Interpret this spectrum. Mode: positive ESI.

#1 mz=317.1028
81.070 : 633 "C6H9+"
102.091 : 4626
115.038 : 568
123.044 : 3704 "C7H7O2+"
123.117 : 1444
147.044 : 2400 "C9H7O2+"
165.055 : 10000 "C9H9O3+"
166.058 : 901
179.073 : 552
207.066 : 989 "C11H11O4+"
The ion is C17H17O6+. Estimated probability 0.99. It comes off at 140 s.

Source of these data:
Source given for the study: food metagenome
Mass spectrometer: maXis
This injection: strain: apple variety Granny; time: day 16 of fermentation; extract: methanol; method: C18 reverse phase, positive ESI, maXis Impact HD; latitude and longitude as deposited: 33.09 N, 116.64 W; material: particulate matter from fermenting juice
Study: GFOP - Food - Plate1-26;28
